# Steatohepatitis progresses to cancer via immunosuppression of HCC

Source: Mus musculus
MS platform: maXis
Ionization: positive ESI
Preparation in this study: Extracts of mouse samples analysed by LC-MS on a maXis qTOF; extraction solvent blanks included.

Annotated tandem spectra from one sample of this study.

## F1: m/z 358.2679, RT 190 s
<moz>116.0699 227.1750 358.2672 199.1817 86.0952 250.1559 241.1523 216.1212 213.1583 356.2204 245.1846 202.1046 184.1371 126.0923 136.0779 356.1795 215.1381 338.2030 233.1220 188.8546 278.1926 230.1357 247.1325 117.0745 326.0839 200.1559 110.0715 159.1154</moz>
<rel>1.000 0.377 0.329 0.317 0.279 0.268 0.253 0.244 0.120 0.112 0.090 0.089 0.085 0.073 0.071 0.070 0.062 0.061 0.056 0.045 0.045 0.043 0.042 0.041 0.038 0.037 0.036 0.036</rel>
<ion>"C5H10NO2+" "C12H23N2O2+" "precursor" "" "C5H12N+" "" "C12H21N2O3+" "C10H18NO4+" "C11H21N2O2+" "" "C12H25N2O3+" "C9H16NO4+" "" "C7H12NO+" "" "" "C10H19N2O3+" "" "" "" "" "C11H20NO4+" "" "" "" "" "" ""</ion>
Annotation: Likely formula C18H35N3O4 ([M+H]+, ion C18H36N3O4+). Estimated probability 0.93.

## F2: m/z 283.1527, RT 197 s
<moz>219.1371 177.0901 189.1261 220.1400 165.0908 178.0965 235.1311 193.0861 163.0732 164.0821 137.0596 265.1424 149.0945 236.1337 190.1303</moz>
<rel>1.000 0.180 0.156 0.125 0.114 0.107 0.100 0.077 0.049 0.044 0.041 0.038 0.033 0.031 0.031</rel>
<ion>"C14H19O2+" "C11H13O2+" "C13H17O+" "" "C10H13O2+" "" "C14H19O3+" "C11H13O3+" "C10H11O2+" "" "C8H9O2+" "" "" "" ""</ion>
Annotation: Composition C15H23O5+; not identified further. Estimated probability 1.00.

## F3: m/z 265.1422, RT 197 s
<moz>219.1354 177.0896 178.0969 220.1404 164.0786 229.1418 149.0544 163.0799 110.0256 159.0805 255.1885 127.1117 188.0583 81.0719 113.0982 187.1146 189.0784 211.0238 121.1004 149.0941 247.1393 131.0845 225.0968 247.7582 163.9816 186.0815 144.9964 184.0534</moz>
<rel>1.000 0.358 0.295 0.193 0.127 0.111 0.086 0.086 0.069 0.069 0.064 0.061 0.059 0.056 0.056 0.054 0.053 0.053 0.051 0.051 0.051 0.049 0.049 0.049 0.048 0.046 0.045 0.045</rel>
<ion>"C14H19O2+" "C11H13O2+" "" "" "" "" "" "" "" "C11H11O+" "" "C8H15O+" "" "" "" "" "" "" "C9H13+" "C10H13O+" "" "C10H11+" "" "" "" "" "" ""</ion>
Annotation: Composition C15H21O4+; not identified further. Estimated probability 1.00.

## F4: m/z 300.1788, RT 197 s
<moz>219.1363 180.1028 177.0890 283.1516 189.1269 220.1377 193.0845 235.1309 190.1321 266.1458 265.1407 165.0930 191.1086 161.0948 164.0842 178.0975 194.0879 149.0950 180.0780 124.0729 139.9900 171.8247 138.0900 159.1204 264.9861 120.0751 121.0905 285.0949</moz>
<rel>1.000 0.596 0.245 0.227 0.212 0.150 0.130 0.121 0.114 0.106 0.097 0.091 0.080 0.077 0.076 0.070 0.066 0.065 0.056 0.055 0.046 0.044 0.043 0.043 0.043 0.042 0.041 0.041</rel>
<ion>"C14H19O2+" "C10H14NO2+" "" "C15H23O5+" "C13H17O+" "" "" "C14H19O3+" "" "" "C15H21O4+" "" "" "C11H13O+" "" "" "" "C10H13O+" "" "" "" "" "" "" "" "" "" ""</ion>
Annotation: Composition C15H26NO5+; not identified further. Estimated probability 1.00.

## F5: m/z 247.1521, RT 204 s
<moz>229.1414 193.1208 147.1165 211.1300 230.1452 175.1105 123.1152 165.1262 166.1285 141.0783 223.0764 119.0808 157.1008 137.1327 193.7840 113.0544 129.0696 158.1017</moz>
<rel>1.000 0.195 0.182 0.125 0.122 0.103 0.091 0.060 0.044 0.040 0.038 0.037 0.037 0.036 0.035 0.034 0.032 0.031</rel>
<ion>"C12H21O4+" "C12H17O2+" "C11H15+" "C12H19O3+" "" "C12H15O+" "C9H15+" "C11H17O+" "" "" "" "" "" "" "" "" "" ""</ion>
Annotation: Likely formula C12H22O5 ([M+H]+, ion C12H23O5+). Estimated probability 0.96.
Candidates for C12H22O5 [M+H]+, with the chance of each: 30% 3-hydroxydodecanedioic acid, O=C(O)CCCCCCCCC(O)CC(=O)O; 5% 6-hydroxydodecanedioic acid, O=C(O)CCCCCC(O)CCCCC(=O)O; 5% 5-hydroxydodecanedioic acid, O=C(O)CCCCCCC(O)CCCC(=O)O; 5% 4-hydroxydodecanedioic acid, O=C(O)CCCCCCCC(O)CCC(=O)O (in silico); 55% something else

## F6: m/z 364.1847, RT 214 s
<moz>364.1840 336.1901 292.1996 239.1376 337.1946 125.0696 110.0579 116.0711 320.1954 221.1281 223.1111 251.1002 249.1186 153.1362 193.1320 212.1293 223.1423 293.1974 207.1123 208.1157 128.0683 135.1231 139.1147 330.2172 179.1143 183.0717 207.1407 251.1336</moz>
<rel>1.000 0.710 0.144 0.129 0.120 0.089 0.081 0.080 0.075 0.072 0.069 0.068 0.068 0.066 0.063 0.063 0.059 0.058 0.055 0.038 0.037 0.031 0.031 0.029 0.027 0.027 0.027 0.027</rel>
<ion>"precursor" "C17H26N3O4+" "C16H26N3O2+" "C12H19N2O3+" "" "C6H9N2O+" "C6H8NO+" "C5H10NO2+" "C17H26N3O3+" "C12H17N2O2+" "C16H15O+" "C12H15N2O4+" "" "C9H17N2+" "C11H17N2O+" "" "C12H19N2O2+" "" "C11H15N2O2+" "C8H18NO5+" "C6H10NO2+" "" "" "" "" "" "" ""</ion>
Annotation: Composition C18H26N3O5+; not identified further. Estimated probability 0.92.

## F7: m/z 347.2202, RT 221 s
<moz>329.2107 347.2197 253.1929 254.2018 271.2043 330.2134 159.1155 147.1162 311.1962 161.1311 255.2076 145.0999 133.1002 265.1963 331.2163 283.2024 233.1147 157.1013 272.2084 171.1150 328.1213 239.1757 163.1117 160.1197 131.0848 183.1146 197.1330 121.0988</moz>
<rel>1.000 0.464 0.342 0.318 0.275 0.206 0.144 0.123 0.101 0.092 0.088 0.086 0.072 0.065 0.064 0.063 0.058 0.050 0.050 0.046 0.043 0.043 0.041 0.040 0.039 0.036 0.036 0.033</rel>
<ion>"C21H29O3+" "precursor" "C19H25+" "" "C19H27O+" "" "C12H15+" "C11H15+" "C21H27O2+" "C12H17+" "" "C11H13+" "C10H13+" "C20H25+" "" "C20H27O+" "C14H17O3+" "C12H13+" "" "C13H15+" "" "C18H23+" "C11H15O+" "" "" "" "" ""</ion>
Annotation: Composition C21H31O4+; not identified further. Likely class: Steroids and steroid derivatives. Estimated probability 0.99.

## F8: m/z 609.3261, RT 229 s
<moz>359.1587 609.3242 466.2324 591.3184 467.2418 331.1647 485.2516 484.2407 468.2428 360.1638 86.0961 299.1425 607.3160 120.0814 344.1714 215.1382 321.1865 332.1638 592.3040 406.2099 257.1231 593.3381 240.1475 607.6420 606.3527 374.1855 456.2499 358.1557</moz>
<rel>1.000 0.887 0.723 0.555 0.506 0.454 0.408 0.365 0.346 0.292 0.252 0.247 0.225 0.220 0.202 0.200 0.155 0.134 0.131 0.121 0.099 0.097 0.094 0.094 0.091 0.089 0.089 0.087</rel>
<ion>"" "precursor" "" "C33H43N4O6+" "C28H35O6+" "" "C28H37O7+" "" "C26H34N3O5+" "" "C5H12N+" "C22H19O+" "" "C8H10N+" "" "C10H19N2O3+" "" "C22H22NO2+" "C33H42N3O7+" "C24H28N3O3+" "C10H17N4O4+" "" "C15H18N3+" "" "" "C23H24N3O2+" "" ""</ion>
Annotation: Likely formula C33H44N4O7 ([M+H]+, ion C33H45N4O7+). Likely class: Tetrapyrroles and derivatives. Estimated probability 0.91.

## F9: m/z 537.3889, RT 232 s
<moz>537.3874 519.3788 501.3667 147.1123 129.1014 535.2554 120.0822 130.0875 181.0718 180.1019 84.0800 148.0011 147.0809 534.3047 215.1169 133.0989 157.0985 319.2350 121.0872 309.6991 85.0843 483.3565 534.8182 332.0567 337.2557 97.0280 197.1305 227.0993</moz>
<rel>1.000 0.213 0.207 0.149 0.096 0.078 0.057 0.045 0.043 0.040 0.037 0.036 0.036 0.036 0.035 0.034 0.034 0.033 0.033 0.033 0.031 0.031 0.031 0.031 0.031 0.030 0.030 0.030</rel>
<ion>"precursor" "C30H51N2O5+" "C30H49N2O4+" "C6H15N2O2+" "C6H13N2O+" "" "" "" "" "C10H14NO2+" "C5H10N+" "" "C10H11O+" "" "C13H15N2O+" "C10H13+" "C12H13+" "C19H31N2O2+" "" "" "" "C30H47N2O3+" "" "" "C17H37O6+" "C5H5O2+" "C15H17+" "C10H15N2O4+"</ion>
Annotation: Composition C30H53N2O6+; not identified further. Likely class: Steroids and steroid derivatives. Estimated probability 0.98.
Candidates for C30H52N2O6 [M+H]+, with the chance of each: 6% Lys-CA, CC(CCC(=O)NC(CCCCN)C(=O)O)C1CCC2C3C(O)CC4CC(O)CCC4(C)C3CC(O)C12C; 5% CC(CCC(=O)NCCCCC(N)C(=O)O)C1CCC2C3C(O)C(O)C4CC(O)CCC4(C)C3CCC12C (in silico); 3% Lys-bMCA, CC(CCC(=O)NC(CCCCN)C(=O)O)C1CCC2C3C(O)C(O)C4CC(O)CCC4(C)C3CCC12C (in silico); 86% something else

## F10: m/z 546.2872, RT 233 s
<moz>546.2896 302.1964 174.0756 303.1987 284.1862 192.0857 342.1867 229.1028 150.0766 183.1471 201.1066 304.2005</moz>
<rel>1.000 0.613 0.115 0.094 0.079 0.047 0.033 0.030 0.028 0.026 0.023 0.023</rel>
<ion>"precursor" "" "" "" "" "" "" "" "" "C10H19N2O+" "" ""</ion>
Annotation: Formula C22H39N7O9 ([M+H]+), rings plus double bonds: 7. No structure assigned.

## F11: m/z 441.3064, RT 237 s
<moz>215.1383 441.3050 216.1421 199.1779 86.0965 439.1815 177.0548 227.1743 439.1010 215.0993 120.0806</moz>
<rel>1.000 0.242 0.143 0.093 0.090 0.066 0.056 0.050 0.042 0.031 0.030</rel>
<ion>"C10H19N2O3+" "precursor" "" "C11H23N2O+" "C5H12N+" "" "C10H9O3+" "C12H23N2O2+" "" "" ""</ion>
Annotation: Likely formula C22H40N4O5 ([M+H]+, ion C22H41N4O5+). Likely class: Polypeptides. Estimated probability 0.94.
Candidates for C22H40N4O5 [M+H]+, with the chance of each: 5% CC(C)CC(N)C(=O)NC(CC(C)C)C(=O)N1CCCC1C(=O)NC(C(=O)O)C(C)C (in silico); 3% CCC(C)C(NC(=O)C(N)CC(C)C)C(=O)N1CCCC1C(=O)NC(C(=O)O)C(C)C (in silico); 3% CCC(C)C(N)C(=O)NC(CC(C)C)C(=O)N1CCCC1C(=O)NC(C(=O)O)C(C)C (in silico); 89% something else

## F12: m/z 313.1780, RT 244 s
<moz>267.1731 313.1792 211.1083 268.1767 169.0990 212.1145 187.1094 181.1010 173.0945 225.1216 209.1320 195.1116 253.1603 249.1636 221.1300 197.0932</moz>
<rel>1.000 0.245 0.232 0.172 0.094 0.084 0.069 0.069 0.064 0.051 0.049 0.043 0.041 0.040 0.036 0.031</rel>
<ion>"C19H23O+" "precursor" "C15H15O+" "" "C13H13+" "" "C13H15O+" "C14H13+" "C12H13O+" "" "C16H17+" "" "" "" "" ""</ion>
Annotation: Composition C20H25O3+; not identified further. Estimated probability 1.00.

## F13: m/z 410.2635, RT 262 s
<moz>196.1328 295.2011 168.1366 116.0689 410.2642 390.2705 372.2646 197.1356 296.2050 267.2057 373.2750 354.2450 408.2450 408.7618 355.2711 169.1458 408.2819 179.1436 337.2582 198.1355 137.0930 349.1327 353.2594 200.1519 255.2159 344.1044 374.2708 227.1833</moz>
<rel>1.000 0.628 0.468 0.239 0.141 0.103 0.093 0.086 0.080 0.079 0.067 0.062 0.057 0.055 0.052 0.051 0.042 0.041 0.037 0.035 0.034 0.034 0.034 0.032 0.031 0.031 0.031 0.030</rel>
<ion>"C11H18NO2+" "C16H27N2O3+" "C10H18NO+" "C5H10NO2+" "precursor" "" "" "" "" "C15H27N2O2+" "" "" "" "" "" "" "" "C12H19O+" "" "" "" "" "" "" "" "" "" ""</ion>
Annotation: Likely formula C21H35N3O5 ([M+H]+, ion C21H36N3O5+). Likely class: Carboxylic acids and derivatives. Estimated probability 0.96.

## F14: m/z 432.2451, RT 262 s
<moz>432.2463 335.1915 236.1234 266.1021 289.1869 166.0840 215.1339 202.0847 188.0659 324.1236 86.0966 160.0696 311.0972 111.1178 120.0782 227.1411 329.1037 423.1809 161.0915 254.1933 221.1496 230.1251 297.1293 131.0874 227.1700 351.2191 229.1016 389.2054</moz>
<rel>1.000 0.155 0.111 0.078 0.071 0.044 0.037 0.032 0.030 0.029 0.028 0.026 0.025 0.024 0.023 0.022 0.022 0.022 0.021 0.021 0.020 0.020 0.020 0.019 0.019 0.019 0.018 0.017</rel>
<ion>"precursor" "" "" "C13H16NO5+" "" "" "C8H20N2NaO3+" "" "" "" "C5H12N+" "" "" "C8H15+" "C6H11NNa+" "" "" "" "" "" "" "" "" "" "C10H24N2NaO2+" "" "" "C19H30N2NaO5+"</ion>
Annotation: Likely formula C21H35N3O5 ([M+Na]+, ion C21H35N3NaO5+). Likely class: Carboxylic acids and derivatives. Another ion of the same compound would help confirm this. Estimated probability 0.92.

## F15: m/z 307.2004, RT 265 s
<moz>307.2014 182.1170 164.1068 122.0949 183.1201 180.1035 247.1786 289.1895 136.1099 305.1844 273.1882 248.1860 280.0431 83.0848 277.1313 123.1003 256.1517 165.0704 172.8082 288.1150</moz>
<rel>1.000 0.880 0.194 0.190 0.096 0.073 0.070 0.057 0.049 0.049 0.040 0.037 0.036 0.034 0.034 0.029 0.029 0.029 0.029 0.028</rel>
<ion>"precursor" "C10H16NO2+" "C10H14NO+" "C8H12N+" "" "" "C15H23N2O+" "C17H25N2O2+" "C9H14N+" "" "" "" "" "" "" "" "" "" "" ""</ion>
Annotation: Likely formula C17H26N2O3 ([M+H]+, ion C17H27N2O3+). Estimated probability 0.76.

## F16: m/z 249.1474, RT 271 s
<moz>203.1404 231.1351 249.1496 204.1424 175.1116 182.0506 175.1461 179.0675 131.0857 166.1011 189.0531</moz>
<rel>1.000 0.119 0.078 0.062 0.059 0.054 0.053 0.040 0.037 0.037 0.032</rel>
<ion>"C14H19O+" "C15H19O2+" "precursor" "" "C12H15O+" "" "C13H19+" "C10H11O3+" "" "" ""</ion>
Annotation: Composition C15H21O3+; not identified further. Estimated probability 1.00.

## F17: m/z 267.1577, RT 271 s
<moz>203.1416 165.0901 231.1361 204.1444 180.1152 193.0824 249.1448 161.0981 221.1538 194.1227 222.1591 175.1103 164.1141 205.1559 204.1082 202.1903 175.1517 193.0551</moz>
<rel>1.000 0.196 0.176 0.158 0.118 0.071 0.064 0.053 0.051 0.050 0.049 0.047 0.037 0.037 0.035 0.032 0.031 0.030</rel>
<ion>"C14H19O+" "C10H13O2+" "C15H19O2+" "" "" "" "C15H21O3+" "" "C14H21O2+" "" "" "C12H15O+" "" "" "" "" "" ""</ion>
Annotation: Likely formula C15H22O4 ([M+H]+, ion C15H23O4+). Estimated probability 0.90.

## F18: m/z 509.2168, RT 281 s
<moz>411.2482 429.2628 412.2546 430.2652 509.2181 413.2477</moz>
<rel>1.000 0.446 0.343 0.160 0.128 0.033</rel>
<ion>"C24H36NaO4+" "C24H38NaO5+" "" "" "precursor" ""</ion>
Annotation: Likely formula C24H38O8S ([M+Na]+, ion C24H38NaO8S+). Likely class: Steroids and steroid derivatives. Estimated probability 0.99.
Candidates for C24H38O8S [M+Na]+, with the chance of each: 13% CC(CCC(=O)O)C1CCC2C3C(O)CC4CC(OS(=O)(=O)O)CCC4(C)C3CC(=O)C12C (in silico); 13% CC(CCC(=O)O)C1CCC2C3C(OS(=O)(=O)O)CC4CC(=O)CCC4(C)C3CC(O)C12C; 3% CC(CCC(=O)O)C1CCC2C3C(=O)CC4CC(O)CCC4(C)C3CC(OS(=O)(=O)O)C12C (in silico); 71% something else

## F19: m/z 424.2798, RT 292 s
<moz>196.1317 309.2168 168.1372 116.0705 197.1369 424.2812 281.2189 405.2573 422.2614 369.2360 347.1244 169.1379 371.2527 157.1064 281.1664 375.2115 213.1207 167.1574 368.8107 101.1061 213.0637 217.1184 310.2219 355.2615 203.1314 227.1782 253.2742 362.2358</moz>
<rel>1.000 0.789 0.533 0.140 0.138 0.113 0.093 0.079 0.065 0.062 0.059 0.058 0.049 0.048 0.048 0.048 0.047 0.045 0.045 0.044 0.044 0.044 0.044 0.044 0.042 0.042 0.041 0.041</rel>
<ion>"C11H18NO2+" "C17H29N2O3+" "C10H18NO+" "C5H10NO2+" "" "precursor" "C16H29N2O2+" "" "" "C19H33N2O5+" "" "" "C19H35N2O5+" "" "" "" "C10H17N2O3+" "" "" "C5H13N2+" "C12H9N2O2+" "C9H17N2O4+" "" "" "" "C17H23+" "" ""</ion>
Annotation: Likely formula C22H37N3O5 ([M+H]+, ion C22H38N3O5+). Estimated probability 0.92.

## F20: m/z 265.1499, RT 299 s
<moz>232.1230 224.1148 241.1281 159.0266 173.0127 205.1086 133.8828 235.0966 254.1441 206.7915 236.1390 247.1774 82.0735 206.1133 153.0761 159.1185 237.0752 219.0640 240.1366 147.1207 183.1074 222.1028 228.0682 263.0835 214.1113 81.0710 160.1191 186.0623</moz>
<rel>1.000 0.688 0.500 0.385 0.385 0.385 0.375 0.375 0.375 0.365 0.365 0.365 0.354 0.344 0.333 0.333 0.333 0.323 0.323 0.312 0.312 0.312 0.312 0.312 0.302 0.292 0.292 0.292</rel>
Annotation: Unknown.

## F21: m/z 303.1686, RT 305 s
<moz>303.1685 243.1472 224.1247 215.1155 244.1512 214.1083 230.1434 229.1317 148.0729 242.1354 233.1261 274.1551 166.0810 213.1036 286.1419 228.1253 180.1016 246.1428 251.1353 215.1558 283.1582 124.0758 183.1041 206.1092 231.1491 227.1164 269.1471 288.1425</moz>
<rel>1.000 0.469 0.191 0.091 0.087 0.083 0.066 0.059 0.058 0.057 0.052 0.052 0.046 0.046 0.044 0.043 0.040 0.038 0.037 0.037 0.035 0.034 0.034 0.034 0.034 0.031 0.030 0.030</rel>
<ion>"precursor" "C15H19N2O+" "C12H18NO3+" "C13H15N2O+" "" "" "" "C14H17N2O+" "" "" "C13H17N2O2+" "" "" "" "C17H20NO3+" "" "C10H14NO2+" "" "C13H19N2O3+" "" "" "C7H10NO+" "" "" "C14H19N2O+" "C14H15N2O+" "" ""</ion>
Annotation: Likely formula C17H22N2O3 ([M+H]+, ion C17H23N2O3+). Estimated probability 0.93.
Candidates for C17H22N2O3 [M+H]+, with the chance of each: 15% CCC1=C(C)C(=O)NC1=Cc1[nH]c(C)c(CCC(=O)O)c1C; 5% CCC1=C(CC)C(=Cc2[nH]cc(CCC(=O)O)c2C)NC1=O; 3% CCC1=C(C)C(=O)NC1=Cc1cc(C)c(CCCC(=O)O)[nH]1; 77% something else

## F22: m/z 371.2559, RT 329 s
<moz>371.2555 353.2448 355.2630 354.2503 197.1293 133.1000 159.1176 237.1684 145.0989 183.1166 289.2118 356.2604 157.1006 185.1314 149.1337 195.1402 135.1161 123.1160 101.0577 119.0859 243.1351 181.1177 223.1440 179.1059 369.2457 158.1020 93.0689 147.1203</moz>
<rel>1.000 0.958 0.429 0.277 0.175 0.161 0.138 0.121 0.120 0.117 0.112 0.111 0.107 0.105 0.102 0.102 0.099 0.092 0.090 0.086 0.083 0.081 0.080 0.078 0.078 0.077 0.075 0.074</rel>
<ion>"precursor" "C24H33O2+" "" "" "C15H17+" "C10H13+" "C12H15+" "" "C11H13+" "C14H15+" "C19H29O2+" "" "C12H13+" "C14H17+" "" "" "C10H15+" "C9H15+" "C5H9O2+" "C9H11+" "C16H19O2+" "" "" "C11H15O2+" "" "" "C7H9+" ""</ion>
Annotation: Composition C24H35O3+; not identified further. Likely class: Steroids and steroid derivatives. Estimated probability 0.98.
